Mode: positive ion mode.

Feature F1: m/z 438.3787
57.0708 | 62 "C4H9+"
69.0706 | 42 "C5H9+"
71.0863 | 48 "C5H11+"
83.0862 | 43 "C6H11+"
85.1018 | 36
89.0603 | 999
95.0860 | 61 "C7H11+"
107.0707 | 35
109.1014 | 79 "C8H13+"
121.1014 | 34
123.0807 | 41
123.1170 | 47 "C9H15+"
133.0859 | 601
151.0965 | 57 "C6H15O4+"
177.1120 | 104
195.1225 | 52 "C8H19O5+"
239.1486 | 631 "C10H23O6+"
240.1523 | 34
Identity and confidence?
Ion C23H52NO6+, likely [M+NH4]+ of C23H48O6; structure open. Class: Organooxygen compounds. RT 729 s.
Chance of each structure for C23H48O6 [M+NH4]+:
2-[2-[2-[2-(2-tridecoxyethoxy)ethoxy]ethoxy]ethoxy]ethanol, CCCCCCCCCCCCCOCCOCCOCCOCCOCCO: 0.22
CCCCCCCCCCCC(C)OCCOCCOCCOCCOCCO (in silico): 0.05
none of these: 0.73

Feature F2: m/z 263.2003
57.0707 | 378 "C4H9+"
58.0660 | 769
69.0706 | 416 "C5H9+"
81.0705 | 649 "C6H9+"
93.0703 | 401 "C7H9+"
95.0859 | 804 "C7H11+"
107.0858 | 524 "C8H11+"
109.1015 | 804 "C8H13+"
119.0856 | 466 "C9H11+"
121.1013 | 663
123.0806 | 702
123.1169 | 667 "C9H15+"
133.1010 | 440
135.1167 | 366 "C10H15+"
137.0960 | 387 "C9H13O+"
147.1167 | 431 "C11H15+"
207.1354 | 691
263.1999 | 999 "C17H27O2+ (precursor)"
Which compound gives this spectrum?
Ion formula C17H27O2+; adduct and structure open. RT 706 s.

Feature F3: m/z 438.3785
57.0707 | 48 "C4H9+"
69.0707 | 31
71.0863 | 44 "C5H11+"
83.0861 | 23
85.1018 | 29
89.0602 | 999
95.0860 | 29
107.0706 | 24
109.1014 | 42 "C8H13+"
123.0806 | 25
123.1169 | 28
133.0858 | 595
134.0891 | 23
151.0963 | 54 "C6H15O4+"
177.1119 | 104
195.1223 | 52
239.1485 | 678 "C10H23O6+"
240.1516 | 41
Annotation?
Ion C23H52NO6+, likely [M+NH4]+ of C23H48O6; structure open. RT 708 s.
Chance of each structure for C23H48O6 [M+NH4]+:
2-[2-[2-[2-(2-tridecoxyethoxy)ethoxy]ethoxy]ethoxy]ethanol, CCCCCCCCCCCCCOCCOCCOCCOCCOCCO: 0.22
CCCCCCCCCCCC(C)OCCOCCOCCOCCOCCO (in silico): 0.05
none of these: 0.73

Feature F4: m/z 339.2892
55.0551 | 230 "C4H7+"
57.0707 | 348 "C4H9+"
69.0706 | 744 "C5H9+"
81.0704 | 402 "C6H9+"
83.0861 | 662 "C6H11+"
95.0859 | 685 "C7H11+"
97.1015 | 513 "C7H13+"
107.0857 | 317 "C8H11+"
109.1014 | 999 "C8H13+"
111.0806 | 335 "C7H11O+"
111.1169 | 303 "C8H15+"
121.1012 | 409
123.1168 | 491 "C9H15+"
135.1166 | 319 "C10H15+"
137.0958 | 329 "C9H13O+"
149.1323 | 321 "C11H17+"
151.1479 | 352 "C11H19+"
321.2784 | 590 "C21H37O2+ loss of H2O"
What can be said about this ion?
Ion formula C21H39O3+; adduct and structure open. RT 715 s.

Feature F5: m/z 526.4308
57.0707 | 41 "C4H9+"
71.0862 | 44 "C5H11+"
85.1018 | 24
87.0446 | 29
89.0602 | 999
90.0636 | 22
95.0860 | 26
107.0704 | 23
109.1014 | 30
123.0806 | 25
133.0858 | 656
134.0891 | 27
177.1118 | 171
221.1372 | 23
239.1479 | 30
283.1742 | 36
327.2005 | 371
328.2044 | 31
What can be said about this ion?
Ion C27H60NO8+, likely [M+NH4]+ of C27H56O8; structure open. RT 691 s.
Chance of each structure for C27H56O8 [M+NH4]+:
CCCCCCCCCCCCCOCCOCCOCCOCCOCCOCCOCCO: 0.19
CCCCCCCCCCCC(C)OCCOCCOCCOCCOCCOCCOCCO (in silico): 0.10
none of these: 0.71

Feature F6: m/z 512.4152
57.0707 | 197 "C4H9+"
69.0706 | 52 "C5H9+"
71.0862 | 172 "C5H11+"
73.0655 | 54 "C4H9O+"
83.0862 | 44 "C6H11+"
85.1017 | 123 "C6H13+"
87.0445 | 39 "C4H7O2+"
89.0602 | 999 "C4H9O2+"
95.0858 | 40
97.1016 | 40 "C7H13+"
107.0705 | 30 "C4H11O3+"
109.1014 | 49
123.0804 | 48
133.0858 | 590
177.1120 | 142 "C8H17O4+"
257.2473 | 39 "C16H33O2+"
327.2004 | 200
495.3868 | 64
Annotation?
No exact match. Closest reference: Polidocanol, CCCCCCCCCCCCOCCOCCOCCOCCOCCOCCOCCOCCOCCO ([M+NH4]+ 600.4681), shifted by -88.0524 (-C4H8O2). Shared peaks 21, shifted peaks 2. Likely C26H54O8, observed as [M+NH4]+. The formula is firmer than the structure. RT 686 s.

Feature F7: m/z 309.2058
57.0708 | 246 "C4H9+"
69.0706 | 632 "C5H9+"
81.0705 | 401 "C6H9+"
83.0861 | 495 "C6H11+"
85.0654 | 247 "C5H9O+"
93.0704 | 281 "C7H9+"
95.0860 | 729 "C7H11+"
97.0653 | 252 "C6H9O+"
107.0858 | 430 "C8H11+"
109.0652 | 259 "C7H9O+"
109.1015 | 999 "C8H13+"
111.0807 | 271 "C7H11O+"
119.0856 | 253 "C9H11+"
121.1013 | 515
123.0805 | 923
123.1169 | 480 "C9H15+"
135.1168 | 315 "C10H15+"
137.0960 | 350 "C9H13O+"
Which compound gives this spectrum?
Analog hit: FA 18:3;O | [M+H]+ | delta +13.9793 | +O -H2. (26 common, 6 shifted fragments) So [M+H]+ of C18H28O4. The link is tentative. RT 709 s.

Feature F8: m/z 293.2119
57.0709 | 560 "C4H9+"
67.0552 | 315 "C5H7+"
69.0708 | 492 "C5H9+"
81.0707 | 493 "C6H9+"
83.0864 | 378 "C6H11+"
95.0862 | 749 "C7H11+"
107.0861 | 518 "C8H11+"
109.1017 | 756 "C8H13+"
119.0860 | 320 "C9H11+"
121.1016 | 516
123.0809 | 999
123.1172 | 521 "C9H15+"
133.1016 | 363
137.0964 | 378 "C9H13O+"
179.1433 | 459 "C12H19O+"
219.1384 | 532 "C14H19O2+ loss of C4H10O"
277.2165 | 731
293.2117 | 571 "C18H29O3+ (precursor)"
Annotation?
Ion formula C18H29O3+; adduct and structure open. RT 700 s.

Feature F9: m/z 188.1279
55.0551 | 476 "C4H7+"
57.0708 | 69
67.0550 | 92 "C5H7+"
69.0342 | 70 "C4H5O+"
69.0706 | 128 "C5H9+"
79.0549 | 83 "C6H7+"
81.0705 | 97 "C6H9+"
83.0861 | 403 "C6H11+"
97.1016 | 999 "C7H13+ loss of C2H5NO3"
106.9048 | 159
107.0858 | 207 "C8H11+ loss of CH7NO3"
119.0856 | 99
123.9644 | 145
125.0961 | 889 "C8H13O+ loss of CH5NO2"
133.1011 | 71
142.1226 | 204 "C8H16NO+ loss of CH2O2"
145.1011 | 65
147.9307 | 66
Identity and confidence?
Level 3: related to the [M+H]+ ion of Azelaic acid, O=C(O)CCCCCCCC(=O)O, with +HN -O (-0.9840 Da). 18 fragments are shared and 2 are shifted. Formula C9H17NO3, [M+H]+. Reads as O replaced by NH (such as acid to amide). The scaffold is a hypothesis. RT 713 s.

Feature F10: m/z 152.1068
55.0187 | 80 "C3H3O+ loss of C6H11N"
55.0550 | 103 "C4H7+ loss of C5H7NO"
57.0343 | 77 "C3H5O+ loss of C6H9N"
67.0549 | 165 "C5H7+ loss of C4H7NO"
79.0548 | 631 "C6H7+ loss of C3H7NO"
81.0704 | 251 "C6H9+ loss of C3H5NO"
91.0546 | 169 "C7H7+ loss of C2H7NO"
93.0703 | 999 "C7H9+ loss of C2H5NO"
95.0858 | 78 "C7H11+ loss of C2H3NO"
107.0857 | 699 "C8H11+ loss of CH3NO"
109.0649 | 379 "C7H9O+ loss of C2H5N"
109.1013 | 100 "C8H13+ loss of HNCO"
110.0967 | 75 "C7H12N+ loss of C2H2O"
111.0806 | 695 "C7H11O+ loss of C2H3N"
117.0699 | 179 "C9H9+ loss of H2O + NH3"
125.0960 | 229 "C8H13O+ loss of HCN"
135.0802 | 970 "C9H11O+ loss of NH3"
152.1065 | 219 "C9H14NO+ (precursor)"
Annotation?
Ion formula C9H14NO+; adduct and structure open. RT 694 s.

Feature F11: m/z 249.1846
57.0707 | 110 "C4H9+"
81.0705 | 121 "C6H9+"
95.0860 | 156 "C7H11+"
107.0859 | 136 "C8H11+"
109.1014 | 190 "C8H13+"
119.0857 | 108 "C9H11+"
121.1013 | 131
123.0806 | 110
133.1012 | 149
137.0960 | 102 "C9H13O+"
147.1167 | 113 "C11H15+"
189.1271 | 117 "C13H17O+ loss of C3H8O"
193.1221 | 262 "C12H17O2+ loss of C4H8"
203.1791 | 114 "C15H23+ loss of CH2O2"
213.1633 | 97
221.1896 | 103
231.1739 | 114 "C16H23O+ loss of H2O"
249.1843 | 999 "C16H25O2+ (precursor)"
Annotation?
Ion formula C16H25O2+; adduct and structure open. RT 687 s.

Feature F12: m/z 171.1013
55.0551 | 132 "C4H7+"
67.0550 | 578 "C5H7+"
79.0548 | 165 "C6H7+ loss of C3H8O3"
81.0705 | 111 "C6H9+ loss of C3H6O3"
83.0861 | 103 "C6H11+ loss of C3H4O3"
91.0547 | 70 "C7H7+ loss of C2H8O3"
93.0703 | 282 "C7H9+ loss of C2H6O3"
95.0859 | 69 "C7H11+ loss of C2H4O3"
107.0858 | 246 "C8H11+ loss of CH2O2 + H2O"
109.1014 | 999 "C8H13+ loss of CH2O3"
111.0806 | 115 "C7H11O+ loss of C2H4O2"
119.0856 | 67
125.0961 | 179 "C8H13O+ loss of CH2O2"
135.0803 | 251 "C9H11O+ loss of 2 H2O"
136.0836 | 68
152.1067 | 64
153.0908 | 96 "C9H13O2+ loss of H2O"
155.1063 | 105
What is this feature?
Ion C9H15O3+, likely [M+H]+ of C9H14O3; structure open. RT 695 s.

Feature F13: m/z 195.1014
89.0602 | 558
93.0703 | 172 "C7H9+"
95.0496 | 865 "C6H7O+"
107.0858 | 251 "C8H11+ loss of C3H4O3"
109.1014 | 208 "C8H13+ loss of C3H2O3"
111.0807 | 197 "C7H11O+ loss of C4H4O2"
113.9638 | 336
121.1012 | 258
123.0805 | 182
131.9741 | 251
135.0803 | 214 "C9H11O+ loss of C2H4O2"
135.1167 | 226
137.0959 | 574 "C9H13O+ loss of C2H2O2"
139.1115 | 283 "C9H15O+ loss of C2O2"
149.0594 | 243 "C9H9O2+ loss of C2H6O"
153.0908 | 337 "C9H13O2+ loss of C2H2O"
167.0700 | 999 "C9H11O3+ loss of C2H4"
195.1012 | 253 "C11H15O3+ (precursor)"
What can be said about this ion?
Ion formula C11H15O3+; adduct and structure open. RT 698 s.

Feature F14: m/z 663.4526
57.0698 | 87
57.0730 | 22
327.0771 | 169
383.1398 | 367
384.1439 | 40
439.2024 | 599
440.2057 | 86
495.2652 | 999 "C30H40O4P+"
496.2686 | 150
551.3276 | 521 "C34H48O4P+"
552.3311 | 83
607.3896 | 357
608.3932 | 68
663.4567 | 172 "C42H64O4P+ (precursor)"
Best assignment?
C42H63O4P, seen as [M+H]+. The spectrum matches Tris(2,4-di-tert-butylphenyl)phosphate, CC(C)(C)c1ccc(OP(=O)(Oc2ccc(C(C)(C)C)cc2C(C)(C)C)Oc2ccc(C(C)(C)C)cc2C(C)(C)C)c(C(C)(C)C)c1 (MSI level 2). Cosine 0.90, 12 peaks. RT 690 s.

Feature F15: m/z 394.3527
57.0707 | 63 "C4H9+"
69.0706 | 67 "C5H9+"
71.0862 | 46 "C5H11+"
83.0861 | 39
89.0602 | 999
95.0859 | 64 "C7H11+"
97.0652 | 34
107.0705 | 94 "C4H11O3+"
107.0856 | 33
109.1014 | 74 "C8H13+"
121.1013 | 34
123.0804 | 50
123.1169 | 49 "C9H15+"
133.0858 | 485
151.0963 | 83 "C6H15O4+"
177.1120 | 84
195.1224 | 930 "C8H19O5+"
196.1260 | 57
What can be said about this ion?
Ion C21H48NO5+, likely [M+NH4]+ of C21H44O5; structure open. Class: Organooxygen compounds. RT 731 s.
Chance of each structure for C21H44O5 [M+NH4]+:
2-[2-[2-(2-tridecoxyethoxy)ethoxy]ethoxy]ethanol, CCCCCCCCCCCCCOCCOCCOCCOCCO: 0.13
2-[2-[2-(2-tridecan-7-yloxyethoxy)ethoxy]ethoxy]ethanol, CCCCCCC(CCCCCC)OCCOCCOCCOCCO: 0.06
CCCCCCCCCCCC(C)OCCOCCOCCOCCO (in silico): 0.04
none of these: 0.77

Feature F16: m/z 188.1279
55.0551 | 357 "C4H7+"
67.0549 | 130 "C5H7+"
69.0706 | 104 "C5H9+"
79.0548 | 170 "C6H7+"
81.0704 | 140 "C6H9+"
83.0861 | 362 "C6H11+"
93.0702 | 90 "C7H9+ loss of C2H9NO3"
97.1015 | 720 "C7H13+ loss of C2H5NO3"
106.9048 | 122
107.0857 | 287 "C8H11+ loss of CH7NO3"
111.0805 | 91 "C7H11O+ loss of C2H7NO2"
119.0855 | 110
123.9643 | 159
125.0960 | 999 "C8H13O+ loss of CH5NO2"
142.1224 | 144 "C8H16NO+ loss of CH2O2"
145.1008 | 111
153.0908 | 189 "C9H13O2+ loss of H2O + NH3"
171.1012 | 99
What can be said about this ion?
Level 3: related to the [M+H]+ ion of Azelaic acid, O=C(O)CCCCCCCC(=O)O, with +HN -O (-0.9840 Da). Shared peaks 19, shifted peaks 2. Formula C9H17NO3, [M+H]+. Reads as O replaced by NH (such as acid to amide). The scaffold is a hypothesis. RT 692 s.

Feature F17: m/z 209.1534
81.0705 | 183 "C6H9+"
93.0703 | 180 "C7H9+"
95.0859 | 275 "C7H11+"
107.0858 | 345 "C8H11+"
109.0650 | 214 "C7H9O+"
109.1014 | 177 "C8H13+"
113.0598 | 172 "C6H9O2+ loss of C7H12"
121.1012 | 376
123.0804 | 280
135.0803 | 237 "C9H11O+ loss of C4H10O"
135.1167 | 391 "C10H15+ loss of C3H6O2"
139.1114 | 187 "C9H15O+ loss of C4H6O"
149.0959 | 335 "C10H13O+ loss of C3H8O"
151.0751 | 254 "C9H11O2+ loss of C4H10"
163.1114 | 245 "C11H15O+ loss of C2H6O"
167.1064 | 320 "C10H15O2+ loss of C3H6"
191.1062 | 196
209.1529 | 999 "C13H21O2+ (precursor)"
What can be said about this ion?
Ion formula C13H21O2+; adduct and structure open. RT 734 s.

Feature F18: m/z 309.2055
57.0707 | 341 "C4H9+"
69.0706 | 662 "C5H9+"
81.0704 | 482 "C6H9+"
83.0861 | 522 "C6H11+"
93.0704 | 293 "C7H9+"
95.0859 | 761 "C7H11+"
97.0652 | 299 "C6H9O+"
107.0858 | 446 "C8H11+"
109.0650 | 283 "C7H9O+"
109.1014 | 999 "C8H13+"
119.0856 | 273 "C9H11+"
121.1013 | 569
123.0241 | 390
123.0805 | 815
123.1169 | 521 "C9H15+"
133.1010 | 270
135.1167 | 264 "C10H15+"
137.0959 | 384 "C9H13O+"
Best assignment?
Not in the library, but it fragments like FA 18:3;O offset by +13.9793 = +O -H2. (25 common, 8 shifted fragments) That gives C18H28O4 ([M+H]+). The scaffold is a hypothesis. RT 688 s.

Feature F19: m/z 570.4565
57.0708 | 72 "C4H9+"
69.0706 | 58 "C5H9+"
71.0863 | 61 "C5H11+"
81.0704 | 41 "C6H9+"
83.0862 | 46 "C6H11+"
87.0445 | 51 "C4H7O2+"
89.0602 | 999 "C4H9O2+"
95.0859 | 73 "C7H11+"
97.0651 | 44 "C6H9O+"
107.0706 | 45 "C4H11O3+"
107.0859 | 45 "C8H11+"
109.1014 | 100 "C8H13+"
121.1013 | 49
123.0804 | 70
123.1171 | 61 "C9H15+"
133.0858 | 591
177.1120 | 198 "C8H17O4+"
371.2267 | 276
Identity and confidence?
Ion C29H64NO9+, likely [M+NH4]+ of C29H60O9; structure open. Class: Organooxygen compounds. RT 713 s.
Chance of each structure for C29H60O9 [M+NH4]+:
CCCCCCCCCCCC(C)OCCOCCOCCOCCOCCOCCOCCOCCO: 0.26
CCCCCCCCCCCCCOCCOCCOCCOCCOCCOCCOCCOCCO: 0.14
CCCCCCCCCCC(CC)OCCOCCOCCOCCOCCOCCOCCOCCO (in silico): 0.04
CCCCCCC(CCCCCC)OCCOCCOCCOCCOCCOCCOCCOCCO (in silico): 0.03
none of these: 0.53

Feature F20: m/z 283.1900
57.0707 | 454 "C4H9+"
69.0706 | 755 "C5H9+"
81.0705 | 576 "C6H9+"
83.0861 | 695 "C6H11+"
89.0601 | 558
93.0702 | 378 "C7H9+"
95.0859 | 999 "C7H11+"
97.0651 | 491 "C6H9O+"
97.1015 | 396 "C7H13+"
107.0857 | 469 "C8H11+"
109.1014 | 800 "C8H13+"
111.0442 | 825 "C6H7O2+"
121.1012 | 508
123.0804 | 675
135.1166 | 394 "C10H15+"
195.1739 | 692
251.1638 | 446 "C15H23O3+ loss of CH4O"
269.1740 | 702
Identity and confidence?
Ion formula C16H27O4+; adduct and structure open. RT 694 s.

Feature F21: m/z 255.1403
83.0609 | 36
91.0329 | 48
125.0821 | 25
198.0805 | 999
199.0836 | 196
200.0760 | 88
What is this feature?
No confident match or formula. RT 697 s.

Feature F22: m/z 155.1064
55.0551 | 127 "C4H7+"
57.0343 | 33
59.0499 | 48 "C3H7O+ loss of C6H8O"
67.0550 | 999 "C5H7+ loss of C4H8O2"
68.0583 | 40
71.0498 | 31
81.0704 | 171 "C6H9+ loss of C3H6O2"
83.0861 | 89 "C6H11+ loss of C3H4O2"
85.0653 | 37
90.9481 | 34
91.0546 | 41 "C7H7+ loss of C2H8O2"
95.0859 | 83 "C7H11+ loss of C2H4O2"
97.0651 | 33
109.1013 | 367 "C8H13+ loss of CH2O2"
111.0806 | 48 "C7H11O+ loss of C2H4O"
113.9638 | 65
131.9741 | 37
137.0958 | 35
What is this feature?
Ion formula C9H15O2+; adduct and structure open. RT 691 s.

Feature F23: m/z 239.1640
69.0706 | 190 "C5H9+"
89.0603 | 985
95.0861 | 254 "C7H11+"
97.0652 | 193 "C6H9O+"
107.0859 | 210 "C8H11+"
109.0651 | 204 "C7H9O+"
109.1015 | 300 "C8H13+"
111.0444 | 288 "C6H7O2+"
111.0808 | 170 "C7H11O+"
113.0600 | 354 "C6H9O2+"
121.1013 | 392
123.0806 | 999
123.1169 | 171 "C9H15+"
133.0859 | 314
137.0960 | 233 "C9H13O+"
163.1115 | 191 "C11H15O+ loss of C3H8O2"
179.1064 | 215 "C11H15O2+ loss of C3H8O"
181.0857 | 302 "C10H13O3+ loss of C4H10"
Identity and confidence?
Level 4: C14H23O3+. RT 729 s.

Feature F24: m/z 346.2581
67.0549 | 340 "C5H7+"
69.0706 | 291 "C5H9+"
81.0704 | 570 "C6H9+"
83.0862 | 253 "C6H11+"
95.0860 | 811 "C7H11+"
107.0858 | 334 "C8H11+"
109.1014 | 639 "C8H13+"
119.0855 | 238 "C9H11+"
121.1012 | 479
123.0805 | 481
123.1169 | 390 "C9H15+"
135.1165 | 413 "C10H15+"
137.0958 | 305 "C9H13O+"
201.1633 | 669
219.1739 | 670 "C15H23O+"
251.2002 | 999 "C16H27O2+ loss of C2H9NO3"
265.1793 | 273
283.1903 | 296 "C16H27O4+ loss of C2H9NO"
What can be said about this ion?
Ion C18H36NO5+, likely [M+NH4]+ of C18H32O5; structure open. RT 698 s.

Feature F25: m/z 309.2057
57.0708 | 214 "C4H9+"
69.0707 | 561 "C5H9+"
81.0706 | 318 "C6H9+"
83.0862 | 473 "C6H11+"
85.0655 | 237 "C5H9O+"
95.0860 | 602 "C7H11+"
97.1017 | 257 "C7H13+"
107.0858 | 351 "C8H11+"
109.0651 | 271 "C7H9O+"
109.1016 | 999 "C8H13+"
111.0808 | 224 "C7H11O+"
113.0600 | 246 "C6H9O2+"
119.0857 | 267 "C9H11+"
121.1014 | 434
123.0806 | 985
123.1170 | 476 "C9H15+"
135.1169 | 217 "C10H15+"
137.0961 | 328 "C9H13O+"
Which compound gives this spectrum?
Ion formula C18H29O4+; adduct and structure open. RT 756 s.

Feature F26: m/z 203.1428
79.0548 | 44 "C6H7+"
81.0704 | 229 "C6H9+"
83.0497 | 150 "C5H7O+"
105.0701 | 37 "C8H9+ loss of C6H10O"
119.0855 | 79 "C9H11+ loss of C5H8O"
121.1012 | 95
133.1010 | 78
145.1009 | 45 "C11H13+ loss of C3H6O"
147.0802 | 95 "C10H11O+ loss of C4H8"
147.1166 | 48 "C11H15+ loss of C3H4O"
157.1009 | 60 "C12H13+ loss of C2H6O"
159.1164 | 33
161.0957 | 224 "C11H13O+ loss of C3H6"
161.1320 | 51
170.1084 | 59
175.1114 | 65
185.1321 | 122
203.1426 | 999 "C14H19O+ (precursor)"
What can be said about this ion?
Ion formula C14H19O+; adduct and structure open. RT 690 s.

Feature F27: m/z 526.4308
57.0707 | 65 "C4H9+"
69.0706 | 36
71.0862 | 57 "C5H11+"
85.1017 | 35
87.0447 | 29
89.0602 | 999
90.0636 | 30
95.0860 | 46 "C7H11+"
109.1014 | 45 "C8H13+"
121.1013 | 27
123.0805 | 52
123.1168 | 27
133.0858 | 651
177.1119 | 178
239.1479 | 34
283.1747 | 32
327.2007 | 366
328.2041 | 26
Best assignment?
Ion C27H60NO8+, likely [M+NH4]+ of C27H56O8; structure open. Class: Organooxygen compounds. RT 713 s.
Chance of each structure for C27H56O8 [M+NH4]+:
CCCCCCCCCCCCCOCCOCCOCCOCCOCCOCCOCCO: 0.19
CCCCCCCCCCCC(C)OCCOCCOCCOCCOCCOCCOCCO (in silico): 0.10
none of these: 0.71

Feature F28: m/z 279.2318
57.0708 | 343 "C4H9+"
67.0551 | 289 "C5H7+"
69.0707 | 621 "C5H9+"
81.0706 | 559 "C6H9+"
83.0862 | 411 "C6H11+"
95.0860 | 764 "C7H11+"
107.0859 | 382 "C8H11+"
109.1015 | 999 "C8H13+"
111.0808 | 270 "C7H11O+"
119.0858 | 302 "C9H11+"
121.1013 | 521
123.0806 | 578
123.1170 | 418 "C9H15+"
135.1167 | 308 "C10H15+"
137.0960 | 506 "C9H13O+"
149.0232 | 792
163.1115 | 292 "C11H15O+"
279.2318 | 532 "C18H31O2+ (precursor)"
Best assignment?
Ion formula C18H31O2+; adduct and structure open. Possibly formed in the source. RT 731 s.

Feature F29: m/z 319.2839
57.0707 | 412 "C4H9+"
69.0706 | 63
71.0862 | 334 "C5H11+"
81.0705 | 57
85.1018 | 196 "C6H13+"
89.0602 | 999
95.0859 | 109
97.0652 | 74
107.0705 | 87 "C4H11O3+"
107.0857 | 68
109.0650 | 49
109.1014 | 149
113.0598 | 48
121.1013 | 68
123.0805 | 104
123.1169 | 69
133.0858 | 142
151.0963 | 259 "C6H15O4+"
Annotation?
[M+H]+ of C18H38O4. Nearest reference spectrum Triethylene Glycol Monododecyl Ether, CCCCCCCCCCCCOCCOCCOCCO; the fit is partial, so an isomer is as likely. Chain isomers are possible. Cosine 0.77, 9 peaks. RT 716 s.

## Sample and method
Source given for the study: environmental samples
Material: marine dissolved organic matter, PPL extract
Method: laboratory 12
Extract: PPL solid-phase extraction
Project: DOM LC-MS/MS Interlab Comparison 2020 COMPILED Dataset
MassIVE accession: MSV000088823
